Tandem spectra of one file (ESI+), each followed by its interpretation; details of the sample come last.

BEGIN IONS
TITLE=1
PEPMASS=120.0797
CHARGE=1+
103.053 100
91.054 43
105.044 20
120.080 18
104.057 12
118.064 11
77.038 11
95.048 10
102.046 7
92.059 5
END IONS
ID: The ion is C8H10N+. Elutes at 0.5 min.
Fragment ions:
  77.038 C6H5+ (loss of C2H5N)
  91.054 C7H7+ (loss of CH3N)
  103.053 C8H7+ (loss of NH3)
  120.080 C8H10N+ precursor

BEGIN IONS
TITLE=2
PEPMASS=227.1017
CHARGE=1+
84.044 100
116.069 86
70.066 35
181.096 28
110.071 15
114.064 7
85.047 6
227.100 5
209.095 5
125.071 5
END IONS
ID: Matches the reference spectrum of PyroGlu-Pro. Formula C10H14N2O4, ion [M+H]+, structure C(=O)(C1CCC(=O)N1)N1CCCC1C(=O)O. Elutes at 0.6 min.
Fragment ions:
  70.066 C4H8N+ pyrrolinium (proline/pyrrolidine immonium)
  84.044 C4H6NO+
  116.069 C5H10NO2+
  125.071 C6H9N2O+
  181.096 C9H13N2O2+ (loss of CH2O2)
  227.100 C10H15N2O4+ precursor

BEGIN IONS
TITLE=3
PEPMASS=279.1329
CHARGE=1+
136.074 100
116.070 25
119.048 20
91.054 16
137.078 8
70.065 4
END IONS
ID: Neutral formula C14H18N2O4 ([M+H]+); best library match tyrosyl-proline, SMILES NC(Cc1ccc(O)cc1)C(=O)N1CCCC1C(=O)O. Elutes at 0.7 min.
Fragment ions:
  70.065 C4H8N+ pyrrolinium (proline/pyrrolidine immonium)
  91.054 C7H7+ benzyl/tropylium
  116.070 C5H10NO2+
  119.048 C8H7O+
  136.074 C8H10NO+ tyrosine immonium

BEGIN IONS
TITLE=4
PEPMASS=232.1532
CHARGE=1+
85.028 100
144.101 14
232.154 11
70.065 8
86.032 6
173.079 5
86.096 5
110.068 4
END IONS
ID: CAR 4:0, C11H21NO4, [M+H]+; acylcarnitine by its class-specific fragments. Branching and the place of the chain on the backbone are not determined. Elutes at 0.7 min.
Fragment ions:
  70.065 C4H8N+
  85.028 C4H5O2+
  86.096 C5H12N+
  144.101 C7H14NO2+ (loss of C4H8O2)
  173.079 C8H13O4+ (loss of C3H9N)
  232.154 C11H22NO4+ precursor

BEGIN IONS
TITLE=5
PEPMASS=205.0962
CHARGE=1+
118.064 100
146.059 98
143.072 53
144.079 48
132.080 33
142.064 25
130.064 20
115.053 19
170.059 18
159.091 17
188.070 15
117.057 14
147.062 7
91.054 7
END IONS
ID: [M+H]+ of Tryptophan (C11H12N2O2); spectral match. NC(Cc1c[nH]c2ccccc12)C(=O)O. Elutes at 0.9 min.
Fragment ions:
  91.054 C7H7+
  115.053 C9H7+ (loss of C2H6N2O2)
  118.064 C8H8N+ (loss of C3H5NO2)
  130.064 C9H8N+ indolylmethyl (quinolinium)
  132.080 C9H10N+ (loss of C2H3NO2)
  142.064 C10H8N+ (loss of CH5NO2)
  144.079 C10H10N+ (loss of CH3NO2)
  146.059 C9H8NO+ (loss of C2H5NO)
  159.091 C10H11N2+ tryptophan immonium
  170.059 C11H8NO+ (loss of H2O + NH3)
  188.070 C11H10NO2+ (loss of NH3)

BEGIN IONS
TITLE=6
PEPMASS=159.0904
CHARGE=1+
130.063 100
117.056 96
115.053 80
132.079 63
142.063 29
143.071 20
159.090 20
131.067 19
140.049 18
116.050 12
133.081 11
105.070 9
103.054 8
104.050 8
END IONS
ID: Ion C10H11N2+, likely [M+H]+ of C10H10N2; structure open. Elutes at 0.9 min.
Candidates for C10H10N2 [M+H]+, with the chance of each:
  1,2,3,4-tetrahydropyrrolo[2,3-b]indole, c1ccc2c3c([nH]c2c1)NCC3: 39%
  3-(aziridin-2-yl)-1H-indole, c1ccc2c(C3CN3)c[nH]c2c1: 10%
  2-(1H-indol-3-yl)ethanimine, N=CCc1c[nH]c2ccccc12: 6%
  other: 45%
Fragment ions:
  103.054 C8H7+ (loss of C2H4N2)
  104.050 C7H6N+ (loss of C3H5N)
  105.070 C8H9+ (loss of C2H2N2)
  115.053 C9H7+ (loss of CH4N2)
  116.050 C8H6N+ (loss of C2H5N)
  130.063 C9H8N+ (loss of CH3N)
  132.079 C9H10N+ (loss of HCN)
  142.063 C10H8N+ (loss of NH3)
  159.090 C10H11N2+ precursor

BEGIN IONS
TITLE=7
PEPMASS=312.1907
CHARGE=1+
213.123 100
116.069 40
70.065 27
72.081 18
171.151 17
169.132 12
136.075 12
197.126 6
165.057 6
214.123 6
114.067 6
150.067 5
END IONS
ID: Tentative: Val-pro-pro (C15H25N3O4, [M+H]+), CC(C)C(N)C(=O)N1CCCC1C(=O)N1CCCC1C(=O)O, or a close isomer. Elutes at 1.1 min.
Fragment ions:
  70.065 C4H8N+
  72.081 C4H10N+
  116.069 C5H10NO2+
  169.132 C9H17N2O+
  197.126 C10H17N2O2+
  213.123 C10H17N2O3+ (loss of C5H9NO)

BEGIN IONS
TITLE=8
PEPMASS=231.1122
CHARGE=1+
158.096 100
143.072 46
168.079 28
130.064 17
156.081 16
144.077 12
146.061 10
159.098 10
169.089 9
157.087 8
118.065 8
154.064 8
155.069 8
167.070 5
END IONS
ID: Tetrahydroharman-3-carboxylic acid, C13H14N2O2, [M+H]+, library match (level 2). SMILES CC1NC(C(=O)O)Cc2c1[nH]c1ccccc21. Elutes at 1.9 min.
Fragment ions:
  118.065 C8H8N+
  130.064 C9H8N+ indolylmethyl (quinolinium)
  154.064 C11H8N+ (loss of C2H7NO2)
  156.081 C11H10N+ (loss of C2H5NO2)
  158.096 C11H12N+ (loss of C2H3NO2)
  168.079 C12H10N+ (loss of CH5NO2)

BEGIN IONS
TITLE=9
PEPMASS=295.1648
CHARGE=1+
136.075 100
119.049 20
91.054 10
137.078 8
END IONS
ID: C15H22N2O4, seen as [M+H]+. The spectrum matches H-Tyr-Leu-OH, CC(C)CC(NC(=O)C(N)Cc1ccc(O)cc1)C(=O)O (MSI level 2). Ambiguous: H-Tyr-Ile-OH (CCC(C)C(NC(=O)C(N)Cc1ccc(O)cc1)C(=O)O) fits too. Elutes at 2.2 min.
Fragment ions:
  91.054 C7H7+
  119.049 C8H7O+
  136.075 C8H10NO+

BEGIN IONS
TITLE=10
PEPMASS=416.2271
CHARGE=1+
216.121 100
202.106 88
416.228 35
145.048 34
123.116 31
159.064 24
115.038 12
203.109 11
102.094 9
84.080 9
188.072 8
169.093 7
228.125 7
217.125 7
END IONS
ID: Ion C20H34NO8+, likely [M+H]+ of C20H33NO8; structure open. Elutes at 3.4 min.
Fragment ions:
  84.080 C5H10N+
  115.038 C5H7O3+
  123.116 C9H15+
  145.048 C6H9O4+
  159.064 C7H11O4+
  202.106 C9H16NO4+
  216.121 C10H18NO4+
  416.228 C20H34NO8+ precursor

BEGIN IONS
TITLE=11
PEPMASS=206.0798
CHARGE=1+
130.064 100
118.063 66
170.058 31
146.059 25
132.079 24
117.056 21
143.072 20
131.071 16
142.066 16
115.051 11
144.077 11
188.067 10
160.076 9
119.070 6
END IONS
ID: Putatively Indolelactic acid (C11H11NO3, [M+H]+): O=C(O)C(O)Cc1c[nH]c2ccccc12. Elutes at 3.5 min.
Fragment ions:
  118.063 C8H8N+ (loss of C3H4O3)
  130.064 C9H8N+ indolylmethyl (quinolinium)
  132.079 C9H10N+ (loss of C2H2O3)
  146.059 C9H8NO+ (loss of C2H4O2)
  170.058 C11H8NO+ (loss of 2 H2O)

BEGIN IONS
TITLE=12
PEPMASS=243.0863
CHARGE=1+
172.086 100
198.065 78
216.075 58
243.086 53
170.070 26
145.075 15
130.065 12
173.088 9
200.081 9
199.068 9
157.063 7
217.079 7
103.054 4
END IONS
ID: [M+H]+, C12H10N4O2, Cc1cc2nc3[nH]c(=O)[nH]c(=O)c3nc2cc1C, lumichrome [level 2]. Elutes at 4.0 min.
Fragment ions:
  103.054 C8H7+
  130.065 C9H8N+
  145.075 C9H9N2+ (loss of C3H2N2O2)
  170.070 C10H8N3+ (loss of C2H3NO2)
  172.086 C10H10N3+ (loss of C2HNO2)
  198.065 C11H8N3O+ (loss of CH3NO)
  200.081 C11H10N3O+ (loss of HNCO)
  216.075 C11H10N3O2+ (loss of HCN)
  243.086 C12H11N4O2+ precursor

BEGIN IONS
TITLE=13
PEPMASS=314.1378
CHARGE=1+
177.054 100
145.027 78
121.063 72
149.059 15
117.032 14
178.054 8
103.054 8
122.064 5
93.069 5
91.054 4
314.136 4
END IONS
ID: Neutral formula C18H19NO4 ([M+H]+); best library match feruloyltyramine, SMILES COc1cc(C=CC(=O)NCCc2ccc(O)cc2)ccc1O. Elutes at 4.4 min.
Fragment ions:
  91.054 C7H7+ benzyl/tropylium
  93.069 C7H9+
  103.054 C8H7+
  117.032 C8H5O+
  121.063 C8H9O+
  145.027 C9H5O2+
  149.059 C9H9O2+
  177.054 C10H9O3+ feruloyl acylium
  314.136 C18H20NO4+ precursor

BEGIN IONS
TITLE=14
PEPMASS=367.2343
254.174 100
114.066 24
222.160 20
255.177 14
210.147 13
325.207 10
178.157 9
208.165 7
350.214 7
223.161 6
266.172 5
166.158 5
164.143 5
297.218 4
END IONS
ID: No confident match or formula. Elutes at 4.7 min.

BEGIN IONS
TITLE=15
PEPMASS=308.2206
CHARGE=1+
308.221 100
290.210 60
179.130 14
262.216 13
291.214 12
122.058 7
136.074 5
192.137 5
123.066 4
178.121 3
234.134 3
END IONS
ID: Ion C18H30NO3+, likely [M+H]+ of C18H29NO3; structure open. Likely class: Pyridines and derivatives. Elutes at 4.7 min.
Fragment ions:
  122.058 C7H8NO+
  136.074 C8H10NO+
  178.121 C11H16NO+
  192.137 C12H18NO+
  262.216 C17H28NO+ (loss of CH2O2)
  290.210 C18H28NO2+ (loss of H2O)
  308.221 C18H30NO3+ precursor

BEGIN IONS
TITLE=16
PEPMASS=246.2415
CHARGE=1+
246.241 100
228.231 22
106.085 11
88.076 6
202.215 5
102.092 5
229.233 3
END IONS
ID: The ion is C14H32NO2+. Elutes at 5.1 min.
Fragment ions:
  202.215 C12H28NO+ (loss of C2H4O)
  228.231 C14H30NO+ (loss of H2O)
  246.241 C14H32NO2+ precursor

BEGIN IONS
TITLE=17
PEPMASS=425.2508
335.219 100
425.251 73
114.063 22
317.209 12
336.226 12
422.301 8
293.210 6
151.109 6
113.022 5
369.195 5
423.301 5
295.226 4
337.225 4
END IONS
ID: No confident match or formula. Elutes at 5.4 min.

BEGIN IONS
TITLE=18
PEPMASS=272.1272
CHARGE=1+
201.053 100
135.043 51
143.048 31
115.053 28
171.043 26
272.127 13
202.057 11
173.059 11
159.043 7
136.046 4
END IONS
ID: C16H17NO3, seen as [M+H]+. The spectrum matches Piperyline, O=C(C=CC=Cc1ccc2c(c1)OCO2)N1CCCC1 (MSI level 2). Elutes at 5.6 min.
Fragment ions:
  115.053 C9H7+
  135.043 C8H7O2+
  143.048 C10H7O+
  159.043 C10H7O2+
  171.043 C11H7O2+
  173.059 C11H9O2+ (loss of C5H9NO)
  201.053 C12H9O3+ (loss of C4H9N)
  272.127 C16H18NO3+ precursor

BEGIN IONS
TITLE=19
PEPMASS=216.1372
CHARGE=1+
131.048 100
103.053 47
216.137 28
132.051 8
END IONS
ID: The ion is C14H18NO+. Elutes at 5.6 min.
Fragment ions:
  103.053 C8H7+
  131.048 C9H7O+ (loss of C5H11N)
  216.137 C14H18NO+ precursor

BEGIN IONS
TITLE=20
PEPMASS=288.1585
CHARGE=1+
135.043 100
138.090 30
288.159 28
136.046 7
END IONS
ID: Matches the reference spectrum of Piperanine. Formula C17H21NO3, ion [M+H]+, structure O=C(C=CCCc1ccc2c(c1)OCO2)N1CCCCC1. Elutes at 6.0 min.
Fragment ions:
  135.043 C8H7O2+ methylenedioxybenzyl or methoxybenzoyl
  138.090 C8H12NO+
  288.159 C17H22NO3+ precursor

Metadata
Source given for the study: food metagenome
Mass spectrometer: maXis
Study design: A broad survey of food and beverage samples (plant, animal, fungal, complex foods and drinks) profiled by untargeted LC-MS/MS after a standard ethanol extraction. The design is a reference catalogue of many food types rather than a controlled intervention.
Run details: material: Salami_soft_cooked; extract: ethanol-water (19:1); setting: solid material, frozen; method: C18 reverse phase UHPLC, ESI positive, Bruker maXis impact HD
Title: GFOP - Food - Beverage - Data set 1
Tags: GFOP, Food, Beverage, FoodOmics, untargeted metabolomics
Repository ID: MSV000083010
